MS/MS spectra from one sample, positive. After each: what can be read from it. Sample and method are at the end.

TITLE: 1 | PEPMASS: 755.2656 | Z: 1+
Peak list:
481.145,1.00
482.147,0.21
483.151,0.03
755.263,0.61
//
Ion C40H44NaO13+, likely [M+Na]+ of C40H44O13; structure open. Class: Prenol lipids. Another ion of the same compound would help confirm this. (p = 0.91). Observed at 26.7 min.

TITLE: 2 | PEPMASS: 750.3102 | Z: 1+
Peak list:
99.044,0.07 [C5H7O2+]
119.083,0.02
183.081,0.05 [C13H11O+]
197.094,0.08 [C14H13O+]
199.076,0.03
213.089,0.03
215.103,0.03
223.074,0.13 [C15H11O2+]
224.079,0.02
225.090,1.00
226.094,0.16
227.103,0.05
237.090,0.03
239.106,0.04 [C16H15O2+]
241.085,0.08 [C15H13O3+]
243.100,0.22 [C15H15O3+]
244.101,0.03
323.131,0.02
393.177,0.04
411.190,0.04
421.176,0.04
439.188,0.10 [C29H27O4+]
440.191,0.02
441.154,0.05 [C24H25O8+]
449.174,0.08 [C30H25O4+]
450.177,0.02
459.163,0.04 [C24H27O9+]
467.184,0.19 [C30H27O5+]
468.183,0.07 [C22H30NO10+]
565.216,0.03
665.233,0.04
683.243,0.13 [C39H39O11+ (loss of CH9NO2)]
684.247,0.05
701.256,0.04
//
Ion C40H48NO13+, likely [M+NH4]+ of C40H44O13; structure open. Class: Prenol lipids. (p = 0.98). Observed at 26.7 min.

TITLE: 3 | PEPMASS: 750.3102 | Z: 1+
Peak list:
99.044,0.10 [C5H7O2+]
119.084,0.03
155.084,0.02
169.100,0.04 [C13H13+]
183.079,0.08 [C13H11O+]
197.094,0.20 [C14H13O+]
198.098,0.02
199.077,0.02
201.087,0.02
213.090,0.05 [C14H13O2+]
215.105,0.04 [C14H15O2+]
223.074,0.13 [C15H11O2+]
224.080,0.03
225.089,1.00
225.219,0.04
225.261,0.02
226.093,0.16
227.102,0.04
237.091,0.03
239.102,0.02
241.084,0.07 [C15H13O3+]
243.100,0.12 [C15H15O3+]
244.105,0.02
393.178,0.03
421.178,0.03
439.191,0.04
449.173,0.04
467.184,0.04 [C30H27O5+]
683.247,0.03
//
Ion C40H48NO13+, likely [M+NH4]+ of C40H44O13; structure open. (p = 0.96). Observed at 26.7 min.

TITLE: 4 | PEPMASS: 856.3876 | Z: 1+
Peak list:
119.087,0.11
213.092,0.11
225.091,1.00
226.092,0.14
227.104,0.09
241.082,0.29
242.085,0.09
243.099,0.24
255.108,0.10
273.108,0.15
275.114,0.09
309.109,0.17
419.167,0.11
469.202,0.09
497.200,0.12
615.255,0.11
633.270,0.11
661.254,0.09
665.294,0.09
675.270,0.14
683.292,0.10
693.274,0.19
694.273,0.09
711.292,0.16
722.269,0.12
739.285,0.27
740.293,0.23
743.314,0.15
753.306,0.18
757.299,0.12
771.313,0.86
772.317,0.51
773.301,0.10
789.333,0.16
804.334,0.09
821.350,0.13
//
Unknown. Observed at 29.5 min.

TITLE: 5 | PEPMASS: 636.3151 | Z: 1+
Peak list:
55.055,0.08 [C4H7+]
83.050,0.36 [C5H7O+]
155.085,0.14 [C12H11+]
169.095,0.07
181.100,0.06 [C14H13+]
183.079,0.94 [C13H11O+]
184.081,0.14
197.095,0.26 [C14H13O+]
201.091,0.21 [C13H13O2+]
211.072,0.07
213.090,0.19 [C14H13O2+]
215.103,0.10
223.076,0.17 [C15H11O2+]
225.089,1.00
226.093,0.20
227.104,0.81 [C15H15O2+]
228.110,0.13
229.119,0.10 [C15H17O2+]
239.105,0.13 [C16H15O2+]
241.082,0.09
241.113,0.08
243.100,0.32 [C15H15O3+]
244.106,0.05
327.155,0.13 [C20H23O4+]
345.168,0.06 [C20H25O5+]
377.187,0.05
379.202,0.05 [C28H27O+]
395.192,0.09
405.184,0.08
423.192,0.26
424.198,0.07
441.203,0.08 [C29H29O4+ (loss of C7H17NO5)]
451.188,0.65
452.191,0.23
469.201,0.06
551.243,0.11 [C35H35O6+ (loss of CH11NO3)]
//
Composition C36H46NO9+; not identified further. (p = 0.93). Observed at 30.9 min.

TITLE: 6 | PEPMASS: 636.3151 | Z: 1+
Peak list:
55.054,0.14 [C4H7+]
83.049,0.41 [C5H7O+]
97.078,0.09
105.068,0.08 [C8H9+]
111.091,0.14
155.085,0.09 [C12H11+]
169.100,0.10 [C13H13+]
183.080,0.93 [C13H11O+]
184.087,0.14 [C13H12O+•]
197.095,0.27 [C14H13O+]
199.108,0.08
201.088,0.30 [C13H13O2+]
211.073,0.10 [C14H11O2+]
213.091,0.26 [C14H13O2+]
215.110,0.09
223.073,0.23 [C15H11O2+]
225.089,0.98
226.093,0.27
227.104,1.00 [C15H15O2+]
228.110,0.19
229.119,0.13
239.105,0.13 [C16H15O2+]
241.098,0.13
243.100,0.39 [C15H15O3+]
244.104,0.08
275.120,0.11
327.160,0.17
345.168,0.09 [C20H25O5+]
379.199,0.08
395.197,0.10 [C28H27O2+]
423.190,0.26
424.194,0.10
441.204,0.10 [C29H29O4+ (loss of C7H17NO5)]
451.189,0.72
452.193,0.25
551.243,0.11 [C35H35O6+ (loss of CH11NO3)]
//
Composition C36H46NO9+; not identified further. (p = 0.93). Observed at 31.0 min.

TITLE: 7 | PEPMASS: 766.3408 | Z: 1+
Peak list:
83.050,0.14
111.086,0.03
115.038,0.12 [C5H7O3+]
167.082,0.02
169.095,0.03
183.079,0.07 [C13H11O+]
184.087,0.02
197.092,0.11
213.086,0.04
215.104,0.10
223.072,0.11 [C15H11O2+]
224.073,0.02
225.089,1.00
225.179,0.06
225.221,0.04 [C15H29O+]
226.094,0.14
227.107,0.03
237.091,0.03
239.071,0.03
241.081,0.08
243.101,0.11 [C15H15O3+]
244.101,0.04
325.144,0.03
357.122,0.08
394.177,0.03
411.185,0.04
421.174,0.06
439.189,0.08 [C29H27O4+]
440.192,0.04
449.175,0.08 [C23H29O9+]
450.179,0.02
457.183,0.04 [C25H29O8+]
467.177,0.13
467.274,0.02
468.194,0.05
499.210,0.03
//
Ion C41H52NO13+, likely [M+NH4]+ of C41H48O13; structure open. (p = 0.91). Observed at 31.4 min.
Structure candidates for C41H48O13 [M+NH4]+, most likely first: Chlorajaponol, (rel)-, CC=C(C)C(=O)OCC1(O)C2CC2C2(C)C1CC1=C(COC(=O)CCC(=O)OC)C(=O)OC13C1C(=C(C)C(=O)OC)C(=O)C(O)C4(C)C1=C(CC32)C1CC14 31% | COC(=O)CCC(=O)OCC1=C2CC3C(O)(COC(=O)C=C(C)C)C4CC4C3(C)C3CC4=C5C(C(=C(C)C(=O)OC)C(=O)C(O)C5(C)C5CC45)C23OC1=O (in silico) 6% | none of these 63%

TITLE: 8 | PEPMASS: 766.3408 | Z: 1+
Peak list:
55.055,0.05 [C4H7+]
83.049,0.12 [C5H7O+]
107.081,0.03
115.038,0.12 [C5H7O3+]
119.086,0.03
155.084,0.02
166.073,0.03
169.099,0.05 [C13H13+]
171.104,0.02
179.083,0.03
183.079,0.11 [C13H11O+]
184.081,0.02
185.092,0.02
197.095,0.24 [C14H13O+]
198.095,0.07
201.088,0.02
211.071,0.03
213.090,0.04 [C14H13O2+]
214.102,0.02
215.103,0.13
223.073,0.10 [C15H11O2+]
225.089,1.00
225.267,0.03
226.093,0.17
227.101,0.05
239.084,0.03
241.086,0.06 [C15H13O3+]
243.102,0.05 [C15H15O3+]
347.174,0.02
361.133,0.03
393.184,0.03
411.201,0.04 [C21H31O8+]
421.172,0.05
439.192,0.05
449.173,0.04
467.190,0.04
//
Ion C41H52NO13+, likely [M+NH4]+ of C41H48O13; structure open. (p = 0.91). Observed at 31.4 min.
Structure candidates for C41H48O13 [M+NH4]+, most likely first: Chlorajaponol, (rel)-, CC=C(C)C(=O)OCC1(O)C2CC2C2(C)C1CC1=C(COC(=O)CCC(=O)OC)C(=O)OC13C1C(=C(C)C(=O)OC)C(=O)C(O)C4(C)C1=C(CC32)C1CC14 31% | COC(=O)CCC(=O)OCC1=C2CC3C(O)(COC(=O)C=C(C)C)C4CC4C3(C)C3CC4=C5C(C(=C(C)C(=O)OC)C(=O)C(O)C5(C)C5CC45)C23OC1=O (in silico) 6% | none of these 63%

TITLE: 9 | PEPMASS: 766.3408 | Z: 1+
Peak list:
83.050,0.17 [C5H7O+]
84.053,0.02
115.037,0.10 [C5H7O3+]
183.077,0.08
183.122,0.02
197.096,0.09 [C14H13O+]
211.076,0.04
213.090,0.04 [C14H13O2+]
215.107,0.08 [C14H15O2+]
216.106,0.03
223.075,0.08 [C15H11O2+]
225.090,1.00
225.221,0.03
225.276,0.02
226.093,0.15
227.103,0.07
237.089,0.03
239.082,0.04
241.087,0.04
242.091,0.02
243.099,0.09 [C15H15O3+]
245.118,0.02
325.145,0.03
357.133,0.03
393.186,0.03
403.174,0.03
411.190,0.05 [C28H27O3+]
421.181,0.04
439.185,0.11 [C29H27O4+]
440.197,0.04
449.175,0.07 [C23H29O9+]
450.171,0.03
457.183,0.06 [C25H29O8+]
467.184,0.11 [C30H27O5+]
468.192,0.04
//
Ion C41H52NO13+, likely [M+NH4]+ of C41H48O13; structure open. (p = 0.90). Observed at 31.4 min.
Structure candidates for C41H48O13 [M+NH4]+, most likely first: Chlorajaponol, (rel)-, CC=C(C)C(=O)OCC1(O)C2CC2C2(C)C1CC1=C(COC(=O)CCC(=O)OC)C(=O)OC13C1C(=C(C)C(=O)OC)C(=O)C(O)C4(C)C1=C(CC32)C1CC14 31% | COC(=O)CCC(=O)OCC1=C2CC3C(O)(COC(=O)C=C(C)C)C4CC4C3(C)C3CC4=C5C(C(=C(C)C(=O)OC)C(=O)C(O)C5(C)C5CC45)C23OC1=O (in silico) 6% | none of these 63%

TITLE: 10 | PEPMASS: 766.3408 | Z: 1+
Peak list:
55.056,0.03
83.048,0.16 [C5H7O+]
97.075,0.03
115.037,0.13
119.087,0.02
155.081,0.03
167.085,0.03
169.101,0.06 [C13H13+]
183.080,0.08 [C13H11O+]
197.094,0.24 [C14H13O+]
198.098,0.03
211.084,0.03
213.089,0.07 [C14H13O2+]
215.104,0.12 [C14H15O2+]
223.076,0.08 [C15H11O2+]
224.077,0.03
225.090,1.00
225.215,0.04
225.262,0.02
226.096,0.14
227.104,0.05 [C15H15O2+]
237.088,0.03
239.105,0.02
241.083,0.07 [C15H13O3+]
243.095,0.06
403.163,0.03
421.175,0.03
439.184,0.04
449.167,0.05
467.187,0.03
//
Ion C41H52NO13+, likely [M+NH4]+ of C41H48O13; structure open. (p = 0.92). Observed at 31.4 min.
Structure candidates for C41H48O13 [M+NH4]+, most likely first: Chlorajaponol, (rel)-, CC=C(C)C(=O)OCC1(O)C2CC2C2(C)C1CC1=C(COC(=O)CCC(=O)OC)C(=O)OC13C1C(=C(C)C(=O)OC)C(=O)C(O)C4(C)C1=C(CC32)C1CC14 31% | COC(=O)CCC(=O)OCC1=C2CC3C(O)(COC(=O)C=C(C)C)C4CC4C3(C)C3CC4=C5C(C(=C(C)C(=O)OC)C(=O)C(O)C5(C)C5CC45)C23OC1=O (in silico) 6% | none of these 63%

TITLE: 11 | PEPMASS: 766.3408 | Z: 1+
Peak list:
83.049,0.12 [C5H7O+]
111.091,0.03
115.037,0.11 [C5H7O3+]
133.049,0.03
169.099,0.03
183.079,0.06 [C13H11O+]
197.094,0.13 [C14H13O+]
201.088,0.02
211.072,0.03
213.091,0.06 [C14H13O2+]
215.104,0.08 [C14H15O2+]
223.071,0.09
225.089,1.00
226.093,0.16
227.103,0.05
239.065,0.03
239.102,0.02
241.085,0.07 [C15H13O3+]
243.103,0.07
247.134,0.02
325.139,0.03
357.131,0.02
393.185,0.03
403.173,0.02
411.194,0.05 [C28H27O3+]
421.172,0.04
422.181,0.03
439.185,0.08 [C29H27O4+]
440.187,0.03
449.170,0.10
457.180,0.06 [C25H29O8+]
467.183,0.14 [C30H27O5+]
468.185,0.03
469.184,0.02
//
Ion C41H52NO13+, likely [M+NH4]+ of C41H48O13; structure open. (p = 0.92). Observed at 31.5 min.
Structure candidates for C41H48O13 [M+NH4]+, most likely first: Chlorajaponol, (rel)-, CC=C(C)C(=O)OCC1(O)C2CC2C2(C)C1CC1=C(COC(=O)CCC(=O)OC)C(=O)OC13C1C(=C(C)C(=O)OC)C(=O)C(O)C4(C)C1=C(CC32)C1CC14 31% | COC(=O)CCC(=O)OCC1=C2CC3C(O)(COC(=O)C=C(C)C)C4CC4C3(C)C3CC4=C5C(C(=C(C)C(=O)OC)C(=O)C(O)C5(C)C5CC45)C23OC1=O (in silico) 6% | none of these 63%

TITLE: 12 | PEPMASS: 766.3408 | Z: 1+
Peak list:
55.053,0.03
83.050,0.13 [C5H7O+]
111.092,0.02
115.039,0.15 [C5H7O3+]
119.082,0.02
155.084,0.02
169.098,0.08
181.098,0.02
183.078,0.09
197.094,0.32 [C14H13O+]
198.104,0.04
211.080,0.04
213.092,0.06
215.105,0.15 [C14H15O2+]
223.072,0.14
225.090,1.00
225.220,0.03
225.286,0.02
226.092,0.17
227.102,0.07
237.093,0.02
239.071,0.04
241.083,0.06 [C15H13O3+]
243.096,0.06
255.102,0.02
365.177,0.02
393.184,0.03
403.166,0.02
411.187,0.05
421.178,0.03
439.192,0.05 [C22H31O9+]
449.170,0.02
467.179,0.04
//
Ion C41H52NO13+, likely [M+NH4]+ of C41H48O13; structure open. (p = 0.91). Observed at 31.5 min.
Structure candidates for C41H48O13 [M+NH4]+, most likely first: Chlorajaponol, (rel)-, CC=C(C)C(=O)OCC1(O)C2CC2C2(C)C1CC1=C(COC(=O)CCC(=O)OC)C(=O)OC13C1C(=C(C)C(=O)OC)C(=O)C(O)C4(C)C1=C(CC32)C1CC14 31% | COC(=O)CCC(=O)OCC1=C2CC3C(O)(COC(=O)C=C(C)C)C4CC4C3(C)C3CC4=C5C(C(=C(C)C(=O)OC)C(=O)C(O)C5(C)C5CC45)C23OC1=O (in silico) 6% | none of these 63%

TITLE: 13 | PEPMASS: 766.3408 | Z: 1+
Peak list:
55.055,0.03
83.048,0.09 [C5H7O+]
97.078,0.02
115.039,0.09 [C5H7O3+]
183.080,0.07 [C13H11O+]
183.126,0.03
197.095,0.11 [C14H13O+]
198.101,0.05
201.086,0.02
213.088,0.04
215.106,0.09 [C14H15O2+]
223.075,0.10 [C15H11O2+]
225.089,1.00
226.095,0.17
227.099,0.06
237.084,0.02
239.076,0.03
241.085,0.08 [C15H13O3+]
243.100,0.10 [C15H15O3+]
325.138,0.03
343.148,0.02
357.134,0.04
393.188,0.03
403.171,0.03
411.203,0.03
421.177,0.07 [C29H25O3+]
422.169,0.02
439.192,0.09 [C22H31O9+]
440.186,0.03
449.176,0.05 [C23H29O9+]
457.180,0.05 [C25H29O8+]
458.185,0.02
467.183,0.12 [C30H27O5+]
468.191,0.03
481.193,0.02
//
Ion C41H52NO13+, likely [M+NH4]+ of C41H48O13; structure open. (p = 0.91). Observed at 31.5 min.
Structure candidates for C41H48O13 [M+NH4]+, most likely first: Chlorajaponol, (rel)-, CC=C(C)C(=O)OCC1(O)C2CC2C2(C)C1CC1=C(COC(=O)CCC(=O)OC)C(=O)OC13C1C(=C(C)C(=O)OC)C(=O)C(O)C4(C)C1=C(CC32)C1CC14 31% | COC(=O)CCC(=O)OCC1=C2CC3C(O)(COC(=O)C=C(C)C)C4CC4C3(C)C3CC4=C5C(C(=C(C)C(=O)OC)C(=O)C(O)C5(C)C5CC45)C23OC1=O (in silico) 6% | none of these 63%

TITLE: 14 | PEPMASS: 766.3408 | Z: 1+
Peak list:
83.049,0.13 [C5H7O+]
83.083,0.02
97.072,0.04
115.037,0.14
155.084,0.02
167.081,0.02
169.095,0.04
183.078,0.08
197.094,0.25 [C14H13O+]
198.102,0.03
201.090,0.03
211.073,0.05 [C14H11O2+]
213.087,0.06
215.105,0.09 [C14H15O2+]
216.105,0.05
223.076,0.09 [C15H11O2+]
223.121,0.03
224.075,0.02
225.090,1.00
225.219,0.04
226.093,0.14
227.102,0.04
237.091,0.02
239.062,0.03
241.081,0.06
242.092,0.02
243.099,0.08 [C15H15O3+]
381.268,0.02
393.177,0.05
411.202,0.03
421.179,0.03
439.179,0.04
449.164,0.03
467.177,0.02
//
Ion C41H52NO13+, likely [M+NH4]+ of C41H48O13; structure open. (p = 0.91). Observed at 31.5 min.
Structure candidates for C41H48O13 [M+NH4]+, most likely first: Chlorajaponol, (rel)-, CC=C(C)C(=O)OCC1(O)C2CC2C2(C)C1CC1=C(COC(=O)CCC(=O)OC)C(=O)OC13C1C(=C(C)C(=O)OC)C(=O)C(O)C4(C)C1=C(CC32)C1CC14 31% | COC(=O)CCC(=O)OCC1=C2CC3C(O)(COC(=O)C=C(C)C)C4CC4C3(C)C3CC4=C5C(C(=C(C)C(=O)OC)C(=O)C(O)C5(C)C5CC45)C23OC1=O (in silico) 6% | none of these 63%

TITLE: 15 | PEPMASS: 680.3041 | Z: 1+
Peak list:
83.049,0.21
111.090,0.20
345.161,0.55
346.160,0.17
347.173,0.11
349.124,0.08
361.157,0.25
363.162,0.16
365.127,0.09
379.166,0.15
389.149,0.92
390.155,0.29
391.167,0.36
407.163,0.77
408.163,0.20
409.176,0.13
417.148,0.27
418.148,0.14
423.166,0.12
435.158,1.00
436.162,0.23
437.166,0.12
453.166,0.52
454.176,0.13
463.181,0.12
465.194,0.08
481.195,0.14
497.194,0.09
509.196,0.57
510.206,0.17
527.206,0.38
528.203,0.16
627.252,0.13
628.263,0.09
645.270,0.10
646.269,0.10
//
Not annotated. Observed at 31.7 min.

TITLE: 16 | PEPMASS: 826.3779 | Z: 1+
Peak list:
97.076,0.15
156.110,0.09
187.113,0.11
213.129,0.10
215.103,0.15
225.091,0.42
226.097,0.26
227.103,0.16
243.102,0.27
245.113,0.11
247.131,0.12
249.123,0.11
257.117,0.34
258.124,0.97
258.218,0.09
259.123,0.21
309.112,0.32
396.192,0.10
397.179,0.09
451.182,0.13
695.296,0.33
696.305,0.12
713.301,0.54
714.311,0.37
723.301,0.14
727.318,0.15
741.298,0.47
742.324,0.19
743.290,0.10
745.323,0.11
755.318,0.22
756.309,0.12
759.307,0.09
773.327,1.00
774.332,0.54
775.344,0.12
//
Unassigned. Observed at 32.6 min.

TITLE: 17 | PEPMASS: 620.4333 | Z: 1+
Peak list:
57.070,0.37 [C4H9+]
59.060,0.11
87.043,0.13 [C4H7O2+]
89.060,0.83 [C4H9O2+]
97.077,0.31
111.091,0.67
112.091,0.06
121.060,0.10
121.098,0.07
125.112,0.13
131.071,0.16
133.085,0.93 [C6H13O3+]
147.073,0.09
165.093,0.19
167.107,0.09
175.110,0.06 [C12H15O+]
177.112,0.54 [C8H17O4+]
191.102,0.07
209.115,0.16 [C12H17O3+]
211.129,0.09
217.122,0.06 [C14H17O2+]
221.135,0.17
233.188,0.13 [C16H25O+]
259.208,0.08
265.166,0.13 [C15H23NO3+•]
277.214,0.48 [C18H29O2+]
278.221,0.08
303.233,0.07
321.242,0.27 [C20H33O3+]
322.246,0.08
491.284,0.25 [C24H43O10+ (loss of C8H19N)]
492.271,0.09
603.407,0.82 [C32H59O10+ (loss of NH3)]
604.404,0.33 [C31H58NO10+ (loss of CH4)]
605.418,0.07
620.432,1.00 [C32H62NO10+ (precursor)]
//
Composition C32H62NO10+; not identified further. (p = 0.98). Observed at 44.3 min.

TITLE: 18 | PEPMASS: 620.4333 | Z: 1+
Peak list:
57.070,0.35 [C4H9+]
59.058,0.06
69.067,0.04
87.045,0.14 [C4H7O2+]
89.060,1.00 [C4H9O2+]
89.123,0.04
90.066,0.05
95.082,0.04
97.074,0.12
109.097,0.04
111.091,0.34
121.024,0.03
121.065,0.20 [C8H9O+]
125.105,0.11
126.106,0.04
131.067,0.04
133.085,0.80 [C6H13O3+]
134.089,0.06
147.078,0.12
147.109,0.05
149.094,0.06
161.125,0.05
163.112,0.05
165.090,0.14 [C10H13O2+]
175.103,0.04
177.112,0.18 [C8H17O4+]
191.100,0.04
193.121,0.13 [C12H17O2+]
209.113,0.08
233.189,0.25 [C16H25O+]
234.191,0.05
259.203,0.08 [C18H27O+]
275.221,0.04
277.214,0.43 [C18H29O2+]
278.215,0.13
603.405,0.04
//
Ion C32H62NO10+, likely [M+NH4]+ of C32H58O10; structure open. (p = 0.95). Observed at 44.3 min.
Structure candidates for C32H58O10 [M+NH4]+, most likely first: Igepal CA, CC(C)(C)CC(C)(C)c1ccc(OCCOCCOCCOCCOCCOCCOCCOCCOCCO)cc1 48% | CCCCCCCCc1ccc(OCCOCCOCCOCCOCCOCCOCCOCCOCCO)cc1 10% | none of these 42%

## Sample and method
Organism or sample type: Sarcandra hainanensis
MS platform: 6520B Q-TOF LC/MS
Material: plant extract
Study: UPLC-MS/MS data of Sarcandra hainanensis extract
